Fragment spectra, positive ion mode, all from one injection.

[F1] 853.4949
top | 97.0288 [C5H5O2+] 139.0390 [C7H7O3+]
high | 157.0497 [C7H9O4+] 217.0707 [C9H13O6+]
mid | 69.0342 [C4H5O+] 85.0290 [C4H5O2+] 95.0860 [C7H11+] 121.1014 [C9H13+] 127.0391 [C6H7O3+] 135.1170 [C10H15+] 149.1328 [C11H17+] 161.1324 [C12H17+] 187.1481 [C14H19+] 189.1641 [C14H21+] 199.0603 [C9H11O5+] 201.1633 [C15H21+] 203.1797 [C15H23+] 207.1743 [C14H23O+] 215.1800 [C16H23+] 367.2993 [C26H39O+] 385.3105 [C26H41O2+] 439.3573 [C30H47O2+]
Annotation: Composition C45H73O15+; not identified further. It comes off at 367 s.

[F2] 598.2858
top | 315.1953 [C20H27O3+] 333.2059 [C20H29O4+]
high | 137.0961 [C9H13O+] 165.0910 [C10H13O2+] 241.1949 [C18H25+] 269.1901 [C19H25O+] 287.2005 [C19H27O2+] 297.1848 [C20H25O2+]
mid | 85.0289 [C4H5O2+] 95.0860 [C7H11+] 97.0290 [C5H5O2+] 105.0186 [C3H5O4+] 109.0288 [C6H5O2+] 121.1014 [C9H13+] 127.0391 [C6H7O3+] 145.0497 [C6H9O4+] 231.0506 [C9H11O7+] 251.1798 [C19H23+] 253.1955 [C19H25+]
low | 159.0290 [C6H7O5+] 299.2010 [C20H27O2+]
Annotation: Likely formula C29H40O12 ([M+NH4]+, ion C29H44NO12+). Class: Prenol lipids. It comes off at 401 s.

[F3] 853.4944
top | 97.0288 [C5H5O2+] 139.0390 [C7H7O3+]
high | 157.0496 [C7H9O4+] 217.0707 [C9H13O6+]
mid | 69.0342 [C4H5O+] 85.0289 [C4H5O2+] 115.0391 [C5H7O3+] 127.0394 [C6H7O3+] 189.1639 [C14H21+] 199.0601 [C9H11O5+] 367.2990 [C26H39O+] 439.3566 [C30H47O2+]
low | 161.1327 [C12H17+] 203.1795 [C15H23+]
Annotation: Composition C45H73O15+; not identified further. Class: Steroids and steroid derivatives. It comes off at 406 s.

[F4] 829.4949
top | 115.0393 [C5H7O3+] 175.0602 [C7H11O5+] 367.3000 [C26H39O+]
high | 97.0289 [C5H5O2+] 157.0498 [C7H9O4+] 189.1639 [C14H21+] 385.3087
mid | 85.0291 [C4H5O2+] 109.1017 [C8H13+] 147.1169 [C11H15+] 149.1329 [C11H17+] 161.1327 [C12H17+] 187.1481 [C14H19+] 203.1796 [C15H23+] 205.1586 [C14H21O+] 207.1748 [C14H23O+] 215.1792 [C16H23+] 341.2832 [C24H37O+] 349.2892 [C26H37+] 421.3465 [C30H45O+] 439.3569 [C30H47O2+] 457.3681 [C30H49O3+]
Annotation: Likely formula C43H72O15 ([M+H]+, ion C43H73O15+). It comes off at 368 s.

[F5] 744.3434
top | 271.2057 [C19H27O+]
high | 105.0187 [C3H5O4+] 127.0391 [C6H7O3+] 145.0495 [C6H9O4+] 231.0501 [C9H11O7+] 299.2012 [C20H27O2+] 317.2115 [C20H29O3+]
mid | 85.0290 [C4H5O2+] 87.0084 [C3H3O3+] 97.0289 [C5H5O2+] 109.0287 [C6H5O2+] 213.0396 [C9H9O6+] 249.0609 [C9H13O8+] 253.1950 [C19H25+]
low | 159.0295 [C6H7O5+] 253.0725
Annotation: Likely formula C35H50O16 ([M+NH4]+, ion C35H54NO16+). It comes off at 364 s.

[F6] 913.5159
top | 85.0290 [C4H5O2+] 163.0602 [C6H11O5+] 277.0913 [C11H17O8+]
high | 97.0288 [C5H5O2+] 127.0390 [C6H7O3+] 145.0497 [C6H9O4+] 175.0600 [C7H11O5+]
mid | 103.0394 [C4H7O3+] 115.0394 [C5H7O3+] 139.0385 [C7H7O3+] 149.1324 [C11H17+] 157.0493 [C7H9O4+] 189.1640 [C14H21+] 203.1791 [C15H23+] 215.1793 [C16H23+] 229.0712 [C10H13O6+] 241.0712 [C11H13O6+] 367.3006 [C26H39O+] 423.1458 439.3575 [C30H47O2+] 651.8845 745.8436
Annotation: Likely formula C47H76O17 ([M+H]+, ion C47H77O17+). It comes off at 369 s.
Structure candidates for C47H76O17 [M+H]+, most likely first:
- CC1(C)CCC2(C(=O)O)CCC3(C)C(=CCC4C5(C)CCC(OC6OCC(O)C(O)C6OC6OC(CO)C(O)C(O)C6OC6OC(CO)C(O)C(O)C6O)C(C)(C)C5CCC43C)C2C1 (0.05)
- Nudicaucin B, CC1(C)CCC2(C(=O)OC3OC(CO)C(O)C(O)C3O)CCC3(C)C(=CCC4C5(C)CCC(OC6OCC(O)C(OC7OC(CO)C(O)C(O)C7O)C6O)C(C)(C)C5CCC43C)C2C1 (0.04)
- CC1(C)CCC2(C(=O)OC3OC(COC4OC(CO)C(O)C(O)C4O)C(O)C(O)C3O)CCC3(C)C(=CCC4C5(C)CCC(OC6OCC(O)C(O)C6O)C(C)(C)C5CCC43C)C2C1 (0.04)
- something else (0.87)

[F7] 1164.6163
top | 97.0288 [C5H5O2+] 175.0601 [C7H11O5+] 205.0708 [C8H13O6+]
high | 109.0287 [C6H5O2+] 115.0392 [C5H7O3+] 127.0390 [C6H7O3+] 145.0493 [C6H9O4+] 157.0498 [C7H9O4+] 189.1639 [C14H21+] 367.2996 [C26H39O+] 439.3571 [C30H47O2+]
mid | 85.0290 [C4H5O2+] 147.1167 [C11H15+] 149.1326 [C11H17+] 161.1321 [C12H17+] 187.0605 [C8H11O5+] 201.1637 [C15H21+] 207.1742 [C14H23O+] 215.1802 [C16H23+] 217.0708 [C9H13O6+] 349.2899 [C26H37+] 385.3091
Annotation: Likely formula C56H90O24 ([M+NH4]+, ion C56H94NO24+). It comes off at 428 s.

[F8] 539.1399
top | 147.0441 [C9H7O2+]
mid | 85.0290 [C4H5O2+] 97.0289 [C5H5O2+] 109.0288 [C6H5O2+] 127.0391 [C6H7O3+]
low | 81.0341 [C5H5O+]
Annotation: Composition C24H27O14+; not identified further. It comes off at 356 s.

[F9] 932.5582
top | 85.0290 [C4H5O2+] 145.0495 [C6H9O4+] 191.1794 [C14H23+] 351.3044 [C26H39+] 369.3151 [C26H41O+]
high | 73.0290 [C3H5O2+] 95.0860 [C7H11+] 97.0288 [C5H5O2+] 109.1015 [C8H13+] 115.0391 [C5H7O3+] 121.1013 [C9H13+] 127.0391 [C6H7O3+] 135.1170 [C10H15+] 147.1170 [C11H15+] 149.1325 [C11H17+] 175.1481 [C13H19+] 187.1480 [C14H19+] 189.1638 [C14H21+] 203.1793 [C15H23+] 217.1951 [C16H25+] 423.3627 [C30H47O+] 441.3734 [C30H49O2+]
Annotation: Likely formula C47H78O17 ([M+NH4]+, ion C47H82NO17+). It comes off at 372 s.

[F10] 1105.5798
top | 175.0601 [C7H11O5+]
high | 97.0288 [C5H5O2+] 115.0392 [C5H7O3+] 367.2999 [C26H39O+]
mid | 85.0290 [C4H5O2+] 109.1015 [C8H13+] 135.1172 [C10H15+] 157.0495 [C7H9O4+] 159.1173 [C12H15+] 161.1328 [C12H17+] 187.1485 [C14H19+] 189.1638 [C14H21+] 201.1638 [C15H21+] 203.1795 [C15H23+] 205.1590 [C14H21O+] 207.1736 [C14H23O+] 215.1800 [C16H23+] 349.2906 385.3104 [C26H41O2+] 421.3468 [C30H45O+] 439.3573 [C30H47O2+] 457.3678 [C30H49O3+]
Annotation: Composition C54H89O23+; not identified further. It comes off at 392 s.

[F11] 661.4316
top | 127.0392 [C6H7O3+] 187.0601 [C8H11O5+] 189.1639 [C14H21+]
high | 85.0289 [C4H5O2+] 95.0860 [C7H11+] 109.0287 [C6H5O2+] 109.1016 [C8H13+] 121.1015 [C9H13+] 133.1011 [C10H13+] 135.1170 [C10H15+] 147.1169 [C11H15+] 149.1325 [C11H17+] 159.1169 [C12H15+] 161.1323 [C12H17+] 163.1481 [C12H19+] 191.1796 [C14H23+] 201.1640 [C15H21+] 203.1790 [C15H23+] 215.1797 [C16H23+] 367.2991 [C26H39O+] 439.3565 [C30H47O2+]
mid | 177.1631 [C13H21+]
Annotation: Composition C38H61O9+; not identified further. It comes off at 397 s.

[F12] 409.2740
top | 221.1536 [C14H21O2+ loss of C13H16O] 409.2737 [C27H37O3+ (precursor)]
high | 95.0496 [C6H7O+] 105.0702 [C8H9+] 145.1012 [C11H13+] 147.1167 [C11H15+] 165.0910 [C10H13O2+] 175.1118 [C12H15O+]
mid | 81.0705 [C6H9+] 93.0703 [C7H9+] 95.0860 [C7H11+] 107.0860 [C8H11+] 119.0856 [C9H11+] 121.1014 [C9H13+] 151.0755 [C9H11O2+] 157.1010 [C12H13+] 203.1425 [C14H19O+] 234.1617 [C15H22O2+•] 287.2005 [C19H27O2+ loss of C8H10O] 317.1772 329.2104 [C21H29O3+ loss of C6H8] 391.2626 [C27H35O2+ loss of H2O]
Annotation: Composition C27H37O3+; not identified further. It comes off at 512 s.

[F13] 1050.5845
top | 97.0288 [C5H5O2+] 157.0496 [C7H9O4+] 367.2994 [C26H39O+]
high | 189.1638 [C14H21+] 217.0706 [C9H13O6+] 385.3099 [C26H41O2+] 439.3568 [C30H47O2+]
mid | 149.1325 [C11H17+] 161.1323 [C12H17+] 177.1633 [C13H21+] 187.1482 [C14H19+] 201.1639 [C15H21+] 203.1793 [C15H23+] 205.1588 [C14H21O+] 207.1744 [C14H23O+] 215.1791 [C16H23+] 341.2827 349.2885 [C26H37+] 355.3004 [C25H39O+] 403.3227 421.3449 457.3679 [C30H49O3+]
Annotation: Likely formula C51H84O21 ([M+NH4]+, ion C51H88NO21+). It comes off at 386 s.

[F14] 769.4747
top | 189.1638 [C14H21+] 367.2996 [C26H39O+] 439.3571 [C30H47O2+]
high | 85.0290 [C4H5O2+] 95.0859 [C7H11+] 97.0289 [C5H5O2+] 121.1016 [C9H13+] 135.1172 [C10H15+] 147.1169 [C11H15+] 149.1324 [C11H17+] 161.1326 [C12H17+] 177.1640 [C13H21+] 187.1480 [C14H19+] 201.1637 [C15H21+] 203.1793 [C15H23+] 205.1589 [C14H21O+] 207.1743 [C14H23O+] 215.1790 [C16H23+] 349.2884 [C26H37+] 385.3091 421.3479 [C30H45O+] 457.3666
Annotation: Composition C41H69O13+; not identified further. This ion alone may not settle the call. It comes off at 359 s.

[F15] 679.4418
top | 127.0391 [C6H7O3+] 187.0602 [C8H11O5+] 205.0708 [C8H13O6+]
high | 85.0290 [C4H5O2+] 95.0860 [C7H11+] 107.0857 [C8H11+] 109.0286 [C6H5O2+] 109.1015 [C8H13+] 121.1016 [C9H13+] 135.1170 [C10H15+] 147.1169 [C11H15+] 149.1326 [C11H17+] 159.1170 [C12H15+] 161.1326 [C12H17+] 187.1482 [C14H19+] 189.1638 [C14H21+] 201.1638 [C15H21+] 203.1794 [C15H23+] 215.1794 [C16H23+] 367.3002 [C26H39O+] 439.3575 [C30H47O2+]
mid | 145.0495 [C6H9O4+]
Annotation: Composition C38H63O10+; not identified further. It comes off at 398 s.

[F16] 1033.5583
top | 97.0288 [C5H5O2+]
high | 157.0495 [C7H9O4+] 217.0707 [C9H13O6+] 367.2992 [C26H39O+]
mid | 95.0861 [C7H11+] 115.0393 [C5H7O3+] 147.1164 [C11H15+] 149.1327 [C11H17+] 161.1328 [C12H17+] 177.1640 [C13H21+] 187.1481 [C14H19+] 189.1640 [C14H21+] 201.1641 [C15H21+] 203.1796 [C15H23+] 205.1588 [C14H21O+] 207.1742 [C14H23O+] 215.1791 [C16H23+] 349.2876 355.2986 385.3101 [C26H41O2+] 439.3577 [C30H47O2+] 457.3671 [C30H49O3+]
Annotation: Composition C51H85O21+; not identified further. Class: Steroids and steroid derivatives. It comes off at 385 s.

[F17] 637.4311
top | 149.1326 [C11H17+] 189.1639 [C14H21+] 367.2995 [C26H39O+]
high | 95.0859 [C7H11+] 107.0860 [C8H11+] 109.1016 [C8H13+] 121.1015 [C9H13+] 135.1169 [C10H15+] 147.1170 [C11H15+] 159.1167 [C12H15+] 161.1326 [C12H17+] 163.1480 [C12H19+] 175.1482 [C13H19+] 177.1641 [C13H21+] 187.1483 [C14H19+] 201.1637 [C15H21+] 203.1791 [C15H23+] 205.1588 [C14H21O+] 207.1741 [C14H23O+] 215.1795 [C16H23+] 385.3108 [C26H41O2+] 439.3578 [C30H47O2+ loss of C6H14O7]
Annotation: Composition C36H61O9+; not identified further. Class: Prenol lipids. It comes off at 359 s.

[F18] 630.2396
top | 147.0441 [C9H7O2+]
high | 127.0392 [C6H7O3+]
mid | 85.0291 [C4H5O2+] 97.0288 [C5H5O2+] 109.0288 [C6H5O2+] 165.0546 [C9H9O3+] 377.0864 [C18H17O9+] 539.1415
low | 213.0390 [C9H9O6+]
Annotation: Likely formula C28H36O15 ([M+NH4]+, ion C28H40NO15+). It comes off at 353 s.

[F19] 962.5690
top | 85.0290 [C4H5O2+] 145.0496 [C6H9O4+]
high | 127.0391 [C6H7O3+] 163.0602 [C6H11O5+] 203.1796 [C15H23+] 351.3045 [C26H39+] 369.3151 [C26H41O+]
mid | 95.0860 [C7H11+] 97.0288 [C5H5O2+] 109.1015 [C8H13+] 121.1015 [C9H13+] 135.1170 [C10H15+] 147.1169 [C11H15+] 149.1326 [C11H17+] 161.1327 [C12H17+] 175.1482 [C13H19+] 189.1638 [C14H21+] 191.1794 [C14H23+] 217.1954 [C16H25+] 325.1127 [C12H21O10+] 423.3627 [C30H47O+] 441.3727 [C30H49O2+]
Annotation: Likely formula C48H80O18 ([M+NH4]+, ion C48H84NO18+). It comes off at 360 s.

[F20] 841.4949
top | 127.0392 [C6H7O3+] 205.0710 [C8H13O6+]
high | 85.0291 [C4H5O2+] 109.0288 [C6H5O2+] 187.0605 [C8H11O5+] 367.2991 [C26H39O+]
mid | 95.0861 [C7H11+] 97.0290 [C5H5O2+] 109.1015 [C8H13+] 111.0808 [C7H11O+] 135.1168 [C10H15+] 145.0495 [C6H9O4+] 147.1165 [C11H15+] 149.1323 [C11H17+] 161.1324 [C12H17+] 169.0497 [C8H9O4+] 189.1639 [C14H21+] 201.1638 [C15H21+] 203.1801 [C15H23+] 207.1741 [C14H23O+] 215.1801 [C16H23+] 439.3577 [C30H47O2+]
Annotation: Composition C44H73O15+; not identified further. It comes off at 388 s.

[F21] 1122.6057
top | 205.0706 [C8H13O6+] 367.2996 [C26H39O+]
high | 97.0288 [C5H5O2+] 115.0392 [C5H7O3+] 127.0391 [C6H7O3+] 175.0601 [C7H11O5+] 187.0601 [C8H11O5+] 187.1481 [C14H19+] 189.1638 [C14H21+] 207.1742 [C14H23O+] 349.2891 [C26H37+] 385.3095 [C26H41O2+] 439.3575 [C30H47O2+]
mid | 85.0289 [C4H5O2+] 149.1325 [C11H17+] 161.1326 [C12H17+] 175.1482 [C13H19+] 201.1635 [C15H21+] 203.1795 [C15H23+] 205.1588 [C14H21O+] 215.1795 [C16H23+] 421.3463 [C30H45O+]
Annotation: Likely formula C54H88O23 ([M+NH4]+, ion C54H92NO23+). It comes off at 377 s.

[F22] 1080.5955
top | 367.2995 [C26H39O+]
high | 85.0290 [C4H5O2+] 97.0289 [C5H5O2+] 115.0392 [C5H7O3+] 145.0493 [C6H9O4+] 189.1637 [C14H21+] 207.1745 [C14H23O+] 349.2885 [C26H37+] 385.3103 [C26H41O2+] 439.3569 [C30H47O2+]
mid | 133.0495 [C5H9O4+] 147.1169 [C11H15+] 149.1325 [C11H17+] 161.1326 [C12H17+] 177.1635 [C13H21+] 187.1482 [C14H19+] 203.1797 [C15H23+] 205.1586 [C14H21O+] 211.0601 [C10H11O5+] 229.0708 [C10H13O6+] 295.1021 [C11H19O9+] 421.3466 [C30H45O+]
Annotation: Likely formula C52H86O22 ([M+NH4]+, ion C52H90NO22+). Class: Prenol lipids. It comes off at 378 s.

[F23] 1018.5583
top | 85.0290 [C4H5O2+] 127.0391 [C6H7O3+]
high | 97.0289 [C5H5O2+] 105.0186 [C3H5O4+] 145.0496 [C6H9O4+] 203.1792 [C15H23+] 231.0508 [C9H11O7+] 369.3119 441.3714
mid | 109.0286 [C6H5O2+] 109.1016 [C8H13+] 115.0392 [C5H7O3+] 149.1327 [C11H17+] 159.0286 [C6H7O5+] 161.1323 [C12H17+] 189.1639 [C14H21+] 191.1797 [C14H23+] 201.1640 [C15H21+] 213.0396 [C9H9O6+] 217.1948 [C16H25+] 351.3051 [C26H39+] 423.3600
Annotation: Likely formula C50H80O20 ([M+NH4]+, ion C50H84NO20+). It comes off at 374 s.

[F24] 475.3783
top | 207.1744 [C14H23O+] 367.2995 385.3101
high | 95.0860 [C7H11+] 107.0859 [C8H11+] 109.1016 [C8H13+] 111.0808 [C7H11O+] 121.1014 [C9H13+] 135.1169 [C10H15+] 147.1169 [C11H15+] 149.1326 [C11H17+] 159.1167 [C12H15+] 161.1325 [C12H17+] 163.1479 [C12H19+] 175.1480 [C13H19+] 189.1640 [C14H21+] 201.1640 [C15H21+] 203.1794 [C15H23+] 215.1795 [C16H23+] 219.1737 [C15H23O+] 341.2839 439.3574 [C30H47O2+ loss of 2 H2O]
Annotation: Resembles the [M+H-H2O]+ spectrum of Protopanaxatriol (CC(C)=CCCC(C)(O)C1CCC2(C)C1C(O)CC1C3(C)CCC(O)C(C)(C)C3C(O)CC12C, m/z 459.3833); the precursor differs by +O. Ion formula C30H51O4+. The formula is firmer than the structure. It comes off at 385 s.

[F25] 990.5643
top | 175.0600 [C7H11O5+]
high | 115.0395 [C5H7O3+] 367.2989 [C26H39O+]
mid | 85.0291 [C4H5O2+] 95.0864 [C7H11+] 97.0290 [C5H5O2+] 107.0861 [C8H11+] 127.0395 [C6H7O3+] 135.1173 [C10H15+] 147.1171 [C11H15+] 149.1327 [C11H17+] 157.0502 [C7H9O4+] 163.1484 [C12H19+] 177.1653 189.1643 [C14H21+] 205.1599 207.1750 [C14H23O+] 215.1804 [C16H23+] 349.2902 [C26H37+] 385.3109 [C26H41O2+] 421.3461 [C30H45O+] 439.3574 [C30H47O2+]
Annotation: Likely formula C49H80O19 ([M+NH4]+, ion C49H84NO19+). It comes off at 364 s.

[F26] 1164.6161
top | 175.0602 [C7H11O5+]
high | 97.0289 [C5H5O2+] 115.0393 [C5H7O3+] 157.0496 [C7H9O4+] 367.2995 [C26H39O+]
mid | 85.0290 [C4H5O2+] 127.0393 [C6H7O3+] 149.1328 [C11H17+] 161.1322 [C12H17+] 187.1482 [C14H19+] 189.1637 [C14H21+] 201.1636 [C15H21+] 203.1795 [C15H23+] 205.0705 [C8H13O6+] 205.1587 [C14H21O+] 207.1744 [C14H23O+] 215.1794 [C16H23+] 349.2892 [C26H37+] 385.3101 [C26H41O2+] 421.3461 [C30H45O+] 439.3577 [C30H47O2+] 457.3676 [C30H49O3+]
Annotation: Likely formula C56H90O24 ([M+NH4]+, ion C56H94NO24+). It comes off at 403 s.

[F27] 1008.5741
top | 175.0601 [C7H11O5+] 367.2995 [C26H39O+] 385.3104 [C26H41O2+]
high | 115.0393 [C5H7O3+] 189.1639 [C14H21+] 205.1591 [C14H21O+] 207.1744 [C14H23O+] 349.2885 [C26H37+] 439.3568 [C30H47O2+] 457.3668 [C30H49O3+]
mid | 97.0290 [C5H5O2+] 147.1170 [C11H15+] 149.1326 [C11H17+] 157.0489 [C7H9O4+] 161.1325 [C12H17+] 177.1641 [C13H21+] 187.1483 [C14H19+] 201.1641 [C15H21+] 203.1799 [C15H23+] 215.1794 [C16H23+] 403.3199 [C26H43O3+] 421.3471 [C30H45O+]
Annotation: Likely formula C49H82O20 ([M+NH4]+, ion C49H86NO20+). It comes off at 356 s.

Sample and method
Organism or sample type: Asplenium musifolium
MS platform: Orbitrap Fusion
This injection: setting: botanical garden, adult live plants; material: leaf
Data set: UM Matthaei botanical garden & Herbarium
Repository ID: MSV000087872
